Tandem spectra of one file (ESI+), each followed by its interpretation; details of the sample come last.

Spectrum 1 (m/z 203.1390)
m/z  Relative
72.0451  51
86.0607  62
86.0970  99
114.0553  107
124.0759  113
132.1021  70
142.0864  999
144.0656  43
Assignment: C9H19N2O3+; most likely C9H18N2O3 as [M+H]+. No structure assigned. Estimated probability 0.87. Elutes at 180 s.
Peaks:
  72.0451 C3H6NO+
  86.0607 C4H8NO+
  86.0970 C5H12N+
  114.0553 C5H8NO2+
  124.0759 C7H10NO+
  132.1021 C6H14NO2+
  142.0864 C7H12NO2+
  144.0656 C6H10NO3+

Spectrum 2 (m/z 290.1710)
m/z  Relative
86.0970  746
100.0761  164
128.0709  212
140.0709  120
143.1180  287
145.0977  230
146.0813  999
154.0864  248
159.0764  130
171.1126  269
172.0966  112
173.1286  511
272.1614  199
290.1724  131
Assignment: C12H24N3O5+; most likely C12H23N3O5 as [M+H]+. No structure assigned. Estimated probability 0.99. Elutes at 194 s.
Peaks:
  86.0970 C5H12N+
  100.0761 C5H10NO+
  128.0709 C6H10NO2+
  140.0709 C7H10NO2+
  143.1180 C7H15N2O+
  145.0977 C6H13N2O2+
  146.0813 C6H12NO3+
  154.0864 C8H12NO2+
  159.0764 C6H11N2O3+
  171.1126 C8H15N2O2+
  172.0966 C8H14NO3+
  173.1286 C8H17N2O2+
  272.1614 C12H22N3O4+
  290.1724 precursor

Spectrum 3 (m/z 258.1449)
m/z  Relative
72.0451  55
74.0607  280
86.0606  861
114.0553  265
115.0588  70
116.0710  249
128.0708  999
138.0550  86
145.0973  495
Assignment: C11H20N3O4+; most likely C11H19N3O4 as [M+H]+. No structure assigned. Class: Carboxylic acids and derivatives. Estimated probability 0.84. Elutes at 192 s.
Peaks:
  72.0451 C3H6NO+
  74.0607 C3H8NO+
  86.0606 C4H8NO+
  114.0553 C5H8NO2+
  116.0710 C5H10NO2+
  128.0708 C6H10NO2+
  138.0550 C7H8NO2+
  145.0973 C6H13N2O2+

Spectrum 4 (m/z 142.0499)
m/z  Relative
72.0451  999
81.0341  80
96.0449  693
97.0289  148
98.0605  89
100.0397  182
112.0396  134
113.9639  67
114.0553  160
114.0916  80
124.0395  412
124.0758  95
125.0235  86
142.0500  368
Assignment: The ion is C6H8NO3+. Estimated probability 0.98. Elutes at 204 s.
Peaks:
  72.0451 C3H6NO+
  81.0341 C5H5O+
  96.0449 C5H6NO+
  97.0289 C5H5O2+
  98.0605 C5H8NO+
  100.0397 C4H6NO2+
  112.0396 C5H6NO2+
  114.0553 C5H8NO2+
  124.0395 C6H6NO2+
  125.0235 C6H5O3+
  142.0500 precursor

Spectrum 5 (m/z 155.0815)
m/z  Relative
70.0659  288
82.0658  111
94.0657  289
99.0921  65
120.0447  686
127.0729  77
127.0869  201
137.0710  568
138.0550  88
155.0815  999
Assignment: The ion is C7H11N2O2+. Estimated probability 1.00. Elutes at 182 s.
Peaks:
  70.0659 C4H8N+
  82.0658 C5H8N+
  94.0657 C6H8N+
  99.0921 C5H11N2+
  120.0447 C7H6NO+
  127.0869 C6H11N2O+
  137.0710 C7H9N2O+
  138.0550 C7H8NO2+
  155.0815 precursor

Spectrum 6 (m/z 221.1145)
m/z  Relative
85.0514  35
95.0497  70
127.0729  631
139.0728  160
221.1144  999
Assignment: C9H13N6O+; most likely C9H12N6O as [M+H]+. No structure assigned. Class: Triazines. Estimated probability 0.97. Elutes at 210 s.

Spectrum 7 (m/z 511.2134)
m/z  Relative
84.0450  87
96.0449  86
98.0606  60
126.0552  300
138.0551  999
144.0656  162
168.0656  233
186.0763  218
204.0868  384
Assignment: The ion is C20H35N2O13+. Class: Organooxygen compounds. Estimated probability 1.00. Elutes at 212 s.
Peaks:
  84.0450 C4H6NO+
  96.0449 C5H6NO+
  98.0606 C5H8NO+
  126.0552 C6H8NO2+
  138.0551 C7H8NO2+
  144.0656 C6H10NO3+
  168.0656 C8H10NO3+
  186.0763 C8H12NO4+
  204.0868 C8H14NO5+

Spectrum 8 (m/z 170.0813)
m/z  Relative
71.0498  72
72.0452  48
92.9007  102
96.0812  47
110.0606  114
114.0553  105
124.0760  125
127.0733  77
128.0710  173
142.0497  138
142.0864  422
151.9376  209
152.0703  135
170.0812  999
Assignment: The ion is C8H12NO3+. Estimated probability 0.99. Elutes at 206 s.
Peaks:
  71.0498 C4H7O+
  72.0452 C3H6NO+
  96.0812 C6H10N+
  110.0606 C6H8NO+
  114.0553 C5H8NO2+
  124.0760 C7H10NO+
  128.0710 C6H10NO2+
  142.0497 C6H8NO3+
  142.0864 C7H12NO2+
  152.0703 C8H10NO2+
  170.0812 precursor

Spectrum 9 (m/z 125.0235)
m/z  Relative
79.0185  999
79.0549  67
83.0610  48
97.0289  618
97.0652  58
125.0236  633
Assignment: Best ion formula, uncertain: C6H5O3+. Estimated probability 0.79. Elutes at 214 s.
Peaks:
  79.0185 C5H3O+
  97.0289 C5H5O2+
  125.0236 precursor

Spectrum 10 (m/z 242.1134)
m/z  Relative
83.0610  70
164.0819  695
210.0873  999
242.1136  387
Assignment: C10H16N3O4+; most likely C10H15N3O4 as [M+H]+. No structure assigned. Estimated probability 0.99. Elutes at 210 s.
Peaks:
  83.0610 C4H7N2+
  164.0819 C8H10N3O+
  210.0873 C9H12N3O3+
  242.1136 precursor

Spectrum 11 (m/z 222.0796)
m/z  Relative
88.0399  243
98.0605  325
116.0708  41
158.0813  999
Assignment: C8H16NO4S+; most likely C8H15NO4S as [M+H]+. No structure assigned. Class: Carboxylic acids and derivatives. Estimated probability 0.99. Elutes at 201 s.
Peaks:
  88.0399 C3H6NO2+
  98.0605 C5H8NO+
  116.0708 C5H10NO2+
  158.0813 C7H12NO3+

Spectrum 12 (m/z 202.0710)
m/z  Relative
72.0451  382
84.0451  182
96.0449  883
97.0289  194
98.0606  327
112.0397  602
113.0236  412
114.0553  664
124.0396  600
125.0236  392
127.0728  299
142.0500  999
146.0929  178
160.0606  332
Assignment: The ion is C8H12NO5+. Estimated probability 1.00. Elutes at 195 s.
Peaks:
  72.0451 C3H6NO+
  84.0451 C4H6NO+
  96.0449 C5H6NO+
  97.0289 C5H5O2+
  98.0606 C5H8NO+
  112.0397 C5H6NO2+
  113.0236 C5H5O3+
  114.0553 C5H8NO2+
  124.0396 C6H6NO2+
  125.0236 C6H5O3+
  142.0500 C6H8NO3+
  160.0606 C6H10NO4+
Chance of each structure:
  0.29 CC(=O)NC1C(=O)OC(CO)C(O)C1O as [M+H-H2O]+
  0.12 CC(=O)NC1=CC(O)C(CO)OC1=O as [M+H]+
  0.05 CC(=O)NC1C2OCC(O2)C2OC12O as [M+H]+
  0.54 other

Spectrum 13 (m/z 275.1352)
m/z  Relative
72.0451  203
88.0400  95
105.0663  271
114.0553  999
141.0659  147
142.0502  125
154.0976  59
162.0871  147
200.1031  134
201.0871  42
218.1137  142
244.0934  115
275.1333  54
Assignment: C10H19N4O5+; most likely C10H18N4O5 as [M+H]+. No structure assigned. Estimated probability 0.99. Elutes at 196 s.
Peaks:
  72.0451 C3H6NO+
  88.0400 C3H6NO2+
  105.0663 C3H9N2O2+
  114.0553 C5H8NO2+
  141.0659 C6H9N2O2+
  142.0502 C6H8NO3+
  154.0976 C7H12N3O+
  162.0871 C5H12N3O3+
  200.1031 C8H14N3O3+
  201.0871 C8H13N2O4+
  218.1137 C8H16N3O4+
  244.0934 C9H14N3O5+
  275.1333 precursor

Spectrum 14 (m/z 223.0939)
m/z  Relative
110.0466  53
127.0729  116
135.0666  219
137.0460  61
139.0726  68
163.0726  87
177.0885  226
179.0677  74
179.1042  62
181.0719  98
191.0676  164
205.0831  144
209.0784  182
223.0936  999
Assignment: C8H11N6O2+; most likely C8H10N6O2 as [M+H]+. No structure assigned. Estimated probability 0.79. Elutes at 187 s.
Peaks:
  135.0666 C6H7N4+
  137.0460 C5H5N4O+
  163.0726 C6H7N6+
  177.0885 C7H9N6+
  179.0677 C6H7N6O+
  179.1042 C7H11N6+
  181.0719 C7H9N4O2+
  191.0676 C7H7N6O+
  205.0831 C8H9N6O+
  209.0784 C7H9N6O2+
  223.0936 precursor

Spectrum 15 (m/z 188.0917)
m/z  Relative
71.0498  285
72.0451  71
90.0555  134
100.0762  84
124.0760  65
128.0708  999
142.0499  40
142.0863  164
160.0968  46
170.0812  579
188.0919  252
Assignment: C8H14NO4+; most likely C8H13NO4 as [M+H]+. No structure assigned. Estimated probability 0.74. Elutes at 209 s.
Peaks:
  71.0498 C4H7O+
  72.0451 C3H6NO+
  90.0555 C3H8NO2+
  100.0762 C5H10NO+
  124.0760 C7H10NO+
  128.0708 C6H10NO2+
  142.0499 C6H8NO3+
  142.0863 C7H12NO2+
  160.0968 C7H14NO3+
  170.0812 C8H12NO3+
  188.0919 precursor

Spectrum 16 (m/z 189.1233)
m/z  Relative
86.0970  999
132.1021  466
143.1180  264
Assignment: C8H17N2O3+; most likely C8H16N2O3 as [M+H]+. No structure assigned. Class: Carboxylic acids and derivatives. Estimated probability 0.98. Elutes at 211 s.
Peaks:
  86.0970 C5H12N+
  132.1021 C6H14NO2+
  143.1180 C7H15N2O+
Chance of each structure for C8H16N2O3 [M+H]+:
  0.16 Gly-Ile, CCC(C)C(NC(=O)CN)C(=O)O
  0.12 Gly-Leu, CC(C)CC(NC(=O)CN)C(=O)O
  0.72 other

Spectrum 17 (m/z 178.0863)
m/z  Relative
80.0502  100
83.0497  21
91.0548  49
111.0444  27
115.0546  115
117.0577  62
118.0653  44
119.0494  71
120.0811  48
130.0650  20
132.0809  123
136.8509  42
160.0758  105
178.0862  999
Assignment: C10H12NO2+; most likely C10H11NO2 as [M+H]+. No structure assigned. Estimated probability 0.84. Elutes at 199 s.
Peaks:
  80.0502 C5H6N+
  83.0497 C5H7O+
  91.0548 C7H7+
  111.0444 C6H7O2+
  115.0546 C9H7+
  117.0577 C8H7N+•
  118.0653 C8H8N+
  119.0494 C8H7O+
  120.0811 C8H10N+
  130.0650 C9H8N+
  132.0809 C9H10N+
  160.0758 C10H10NO+
  178.0862 precursor
Chance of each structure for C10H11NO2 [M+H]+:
  0.44 5-[2H-Pyrrol-4-(3H)-ylidenemethyl]-2-furanmethanol, OCc1ccc(C=C2C=NCC2)o1
  0.06 5-(1H-pyrrol-3-yl)hexa-2,4-dienoic acid, CC(=CC=CC(=O)O)c1cc[nH]c1
  0.05 2-(hydroxymethyl)-3-(1H-pyrrol-2-yl)cyclopent-2-en-1-one, O=C1CCC(c2ccc[nH]2)=C1CO
  0.04 [5-(furan-2-ylmethyl)-1H-pyrrol-2-yl]methanol, OCc1ccc(Cc2ccco2)[nH]1
  0.04 3-oxabicyclo[3.1.0]hexan-1-yl(1H-pyrrol-2-yl)methanone, O=C(c1ccc[nH]1)C12COCC1C2
  0.37 other

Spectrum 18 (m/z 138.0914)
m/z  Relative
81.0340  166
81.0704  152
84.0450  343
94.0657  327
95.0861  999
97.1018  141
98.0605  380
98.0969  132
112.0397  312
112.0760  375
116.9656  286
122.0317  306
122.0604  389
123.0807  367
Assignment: The ion is C8H12NO+. Estimated probability 0.96. Elutes at 203 s.
Peaks:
  81.0340 C5H5O+
  81.0704 C6H9+
  84.0450 C4H6NO+
  94.0657 C6H8N+
  95.0861 C7H11+
  98.0605 C5H8NO+
  112.0760 C6H10NO+
  122.0604 C7H8NO+

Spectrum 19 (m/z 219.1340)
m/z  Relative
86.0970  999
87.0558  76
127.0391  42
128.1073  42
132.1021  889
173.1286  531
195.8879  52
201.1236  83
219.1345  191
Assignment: C9H19N2O4+; most likely C9H18N2O4 as [M+H]+. No structure assigned. Class: Carboxylic acids and derivatives. Estimated probability 0.95. Elutes at 185 s.
Peaks:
  86.0970 C5H12N+
  87.0558 C3H7N2O+
  127.0391 C6H7O3+
  128.1073 C7H14NO+
  132.1021 C6H14NO2+
  173.1286 C8H17N2O2+
  201.1236 C9H17N2O3+
  219.1345 precursor
Chance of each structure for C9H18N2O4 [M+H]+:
  0.30 Serylleucine, CC(C)CC(NC(=O)C(N)CO)C(=O)O
  0.06 Ser-Ile, CCC(C)C(NC(=O)C(N)CO)C(=O)O
  0.64 other

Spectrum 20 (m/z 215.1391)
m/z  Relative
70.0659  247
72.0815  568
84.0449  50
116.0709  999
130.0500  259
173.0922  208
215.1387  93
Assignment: C10H19N2O3+; most likely C10H18N2O3 as [M+H]+. No structure assigned. Class: Carboxylic acids and derivatives. Estimated probability 0.96. Elutes at 177 s.
Peaks:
  70.0659 C4H8N+
  72.0815 C4H10N+
  84.0449 C4H6NO+
  116.0709 C5H10NO2+
  130.0500 C5H8NO3+
  173.0922 C7H13N2O3+
  215.1387 precursor

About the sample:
Study organism: Streptomyces
MS platform: Q Exactive
Sample: extract: methanol
Data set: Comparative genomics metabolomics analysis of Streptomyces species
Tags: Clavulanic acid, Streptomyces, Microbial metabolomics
